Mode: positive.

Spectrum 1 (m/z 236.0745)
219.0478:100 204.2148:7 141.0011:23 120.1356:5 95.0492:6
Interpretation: Best structure, with high confidence: Diphenylsulfone, O=S(=O)(c1ccccc1)c1ccccc1 (C12H10O2S, [M+NH4]+). Class: Benzene and substituted derivatives. tR 768 s. Energy setting: 30.
Annotated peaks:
95.0492 C6H7O+
141.0011 C6H5O2S+ (C6H9N lost)
219.0478 C12H11O2S+ (NH3 lost)
Ranked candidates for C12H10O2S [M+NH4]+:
Diphenylsulfone, O=S(=O)(c1ccccc1)c1ccccc1, p=0.95
something else, p=0.05

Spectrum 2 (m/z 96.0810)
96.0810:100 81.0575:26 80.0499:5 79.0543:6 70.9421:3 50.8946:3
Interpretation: Ion formula C6H10N+; adduct and structure open. tR 768 s. Energy setting: 30.
Annotated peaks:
79.0543 C6H7+ (NH3 lost)
80.0499 C5H6N+ (CH4 lost)
96.0810 C6H10N+ precursor

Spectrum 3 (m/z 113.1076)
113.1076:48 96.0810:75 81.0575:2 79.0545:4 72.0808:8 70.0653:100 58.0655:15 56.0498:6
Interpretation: Ion formula C6H13N2+; adduct and structure open. tR 768 s. Energy setting: 30.
Annotated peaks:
56.0498 C3H6N+ (C3H7N lost)
58.0655 C3H8N+ (C3H5N lost)
70.0653 C4H8N+ (C2H5N lost)
72.0808 C4H10N+ (C2H3N lost)
96.0810 C6H10N+ (NH3 lost)
113.1076 C6H13N2+ precursor

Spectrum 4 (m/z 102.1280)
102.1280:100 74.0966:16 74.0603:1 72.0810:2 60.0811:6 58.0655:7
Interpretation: Ion formula C6H16N+; adduct and structure open. Class: Organonitrogen compounds. tR 768 s. Energy setting: 30.
Annotated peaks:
58.0655 C3H8N+ (C3H8 lost)
60.0811 C3H10N+ (C3H6 lost)
72.0810 C4H10N+ (C2H6 lost)
74.0966 C4H12N+ (C2H4 lost)
102.1280 C6H16N+ precursor

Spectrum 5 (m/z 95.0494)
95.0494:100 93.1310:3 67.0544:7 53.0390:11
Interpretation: Ion formula C6H7O+; adduct and structure open. tR 769 s. Energy setting: 30.
Annotated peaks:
53.0390 C4H5+ (C2H2O lost)
67.0544 C5H7+ (CO lost)
95.0494 C6H7O+ precursor
Ranked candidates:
2-ethynylbut-3-enal, C#CC(C=C)C=O as [M+H]+, p=0.06
2-methyltricyclo[1.1.0.02,4]butane-1-carbaldehyde, CC12C3C1C32C=O as [M+H]+, p=0.05
5-Methylfurfuryl alcohol, Cc1ccc(CO)o1 as [M+H-H2O]+, p=0.05
something else, p=0.84

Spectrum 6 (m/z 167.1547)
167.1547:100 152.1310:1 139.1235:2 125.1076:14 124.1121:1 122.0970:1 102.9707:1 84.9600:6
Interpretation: Ion formula C10H19N2+; adduct and structure open. tR 769 s. Energy setting: 30.
Annotated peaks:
122.0970 C8H12N+ (C2H7N lost)
124.1121 C8H14N+ (C2H5N lost)
125.1076 C7H13N2+ (C3H6 lost)
139.1235 C8H15N2+ (C2H4 lost)
167.1547 C10H19N2+ precursor

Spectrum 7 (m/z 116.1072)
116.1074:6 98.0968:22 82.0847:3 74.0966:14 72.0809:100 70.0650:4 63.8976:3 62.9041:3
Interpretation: Ion formula C6H14NO+; adduct and structure open. tR 770 s. Energy setting: 30.
Annotated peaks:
72.0809 C4H10N+ (C2H4O lost)
74.0966 C4H12N+ (C2H2O lost)
98.0968 C6H12N+ (H2O lost)
116.1074 C6H14NO+ precursor

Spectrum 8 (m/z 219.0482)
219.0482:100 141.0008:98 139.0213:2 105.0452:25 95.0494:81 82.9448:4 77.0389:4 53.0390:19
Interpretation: Ion C12H11O2S+, likely [M+H]+ of C12H10O2S; structure open. Class: Benzene and substituted derivatives. tR 770 s. Energy setting: 30.
Annotated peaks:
53.0390 C4H5+
95.0494 C6H7O+
141.0008 C6H5O2S+ (C6H6 lost)
219.0482 C12H11O2S+ precursor
Ranked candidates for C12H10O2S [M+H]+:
Diphenylsulfone, O=S(=O)(c1ccccc1)c1ccccc1, p=0.47
something else, p=0.53

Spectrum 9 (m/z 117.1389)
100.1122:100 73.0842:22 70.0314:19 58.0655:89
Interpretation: Ion C6H17N2+, likely [M+H]+ of C6H16N2; structure open. Class: Organonitrogen compounds. tR 770 s. Energy setting: 30.
Annotated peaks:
58.0655 C3H8N+ (C3H9N lost)
100.1122 C6H14N+ (NH3 lost)

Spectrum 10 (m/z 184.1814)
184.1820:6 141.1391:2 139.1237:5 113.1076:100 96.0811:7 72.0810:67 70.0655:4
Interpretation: Ion formula C10H22N3+; adduct and structure open. tR 771 s. Energy setting: 30.
Annotated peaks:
72.0810 C4H10N+
96.0811 C6H10N+ (C4H12N2 lost)
113.1076 C6H13N2+ (C4H9N lost)
139.1237 C8H15N2+ (C2H7N lost)
184.1820 C10H22N3+ precursor

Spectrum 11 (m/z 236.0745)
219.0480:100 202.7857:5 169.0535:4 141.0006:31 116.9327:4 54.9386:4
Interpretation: Ion formula C12H14NO2S+; adduct and structure open. tR 771 s. Energy setting: 30.
Annotated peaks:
141.0006 C6H5O2S+ (C6H9N lost)
219.0480 C12H11O2S+ (NH3 lost)

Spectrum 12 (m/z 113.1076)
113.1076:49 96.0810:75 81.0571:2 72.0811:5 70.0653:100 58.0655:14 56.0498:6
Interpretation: Ion formula C6H13N2+; adduct and structure open. tR 771 s. Energy setting: 30.
Annotated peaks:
56.0498 C3H6N+ (C3H7N lost)
58.0655 C3H8N+ (C3H5N lost)
70.0653 C4H8N+ (C2H5N lost)
72.0811 C4H10N+ (C2H3N lost)
96.0810 C6H10N+ (NH3 lost)
113.1076 C6H13N2+ precursor

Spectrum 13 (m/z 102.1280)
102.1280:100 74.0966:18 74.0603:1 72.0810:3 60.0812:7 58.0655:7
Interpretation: Ion formula C6H16N+; adduct and structure open. Class: Organonitrogen compounds. tR 772 s. Energy setting: 30.
Annotated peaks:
58.0655 C3H8N+ (C3H8 lost)
60.0812 C3H10N+ (C3H6 lost)
72.0810 C4H10N+ (C2H6 lost)
74.0966 C4H12N+ (C2H4 lost)
102.1280 C6H16N+ precursor

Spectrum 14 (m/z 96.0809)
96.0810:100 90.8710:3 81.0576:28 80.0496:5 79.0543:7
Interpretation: Ion C6H10N+, likely [M+H]+ of C6H9N; structure open. tR 772 s. Energy setting: 30.
Annotated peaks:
79.0543 C6H7+ (NH3 lost)
80.0496 C5H6N+ (CH4 lost)
96.0810 C6H10N+ precursor
Ranked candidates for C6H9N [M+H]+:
2,5-Dimethyl-1H-pyrrole, Cc1ccc(C)[nH]1, p=0.47
2,4-dimethyl-1H-pyrrole, Cc1c[nH]c(C)c1, p=0.06
2,3-dimethyl-1H-pyrrole, Cc1cc[nH]c1C, p=0.05
3,4-dimethyl-1H-pyrrole, Cc1c[nH]cc1C, p=0.03
something else, p=0.39

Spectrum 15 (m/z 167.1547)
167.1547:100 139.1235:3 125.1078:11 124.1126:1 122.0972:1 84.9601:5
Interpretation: Ion formula C10H19N2+; adduct and structure open. tR 772 s. Energy setting: 30.
Annotated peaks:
122.0972 C8H12N+ (C2H7N lost)
124.1126 C8H14N+ (C2H5N lost)
125.1078 C7H13N2+ (C3H6 lost)
139.1235 C8H15N2+ (C2H4 lost)
167.1547 C10H19N2+ precursor

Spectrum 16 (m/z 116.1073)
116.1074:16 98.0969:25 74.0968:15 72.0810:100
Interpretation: Ion formula C6H14NO+; adduct and structure open. tR 773 s. Energy setting: 30.
Annotated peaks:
72.0810 C4H10N+ (C2H4O lost)
74.0968 C4H12N+ (C2H2O lost)
98.0969 C6H12N+ (H2O lost)
116.1074 C6H14NO+ precursor

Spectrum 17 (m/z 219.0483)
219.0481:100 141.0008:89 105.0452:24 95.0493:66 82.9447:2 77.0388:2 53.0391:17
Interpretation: Ion C12H11O2S+, likely [M+H]+ of C12H10O2S; structure open. Class: Benzene and substituted derivatives. tR 773 s. Energy setting: 30.
Annotated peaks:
53.0391 C4H5+
95.0493 C6H7O+
141.0008 C6H5O2S+ (C6H6 lost)
219.0481 C12H11O2S+ precursor
Ranked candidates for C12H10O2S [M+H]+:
Diphenylsulfone, O=S(=O)(c1ccccc1)c1ccccc1, p=0.47
something else, p=0.53

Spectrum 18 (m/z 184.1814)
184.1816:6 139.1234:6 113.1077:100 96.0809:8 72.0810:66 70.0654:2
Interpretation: Ion formula C10H22N3+; adduct and structure open. tR 774 s. Energy setting: 30.
Annotated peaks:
72.0810 C4H10N+
96.0809 C6H10N+ (C4H12N2 lost)
113.1077 C6H13N2+ (C4H9N lost)
139.1234 C8H15N2+ (C2H7N lost)
184.1816 C10H22N3+ precursor

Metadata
Mass spectrometer: Thermo Q Exactive Plus Orbitrap
This injection: method: HILIC, positive mode; run type: pooled QC; material: Jejunum
Data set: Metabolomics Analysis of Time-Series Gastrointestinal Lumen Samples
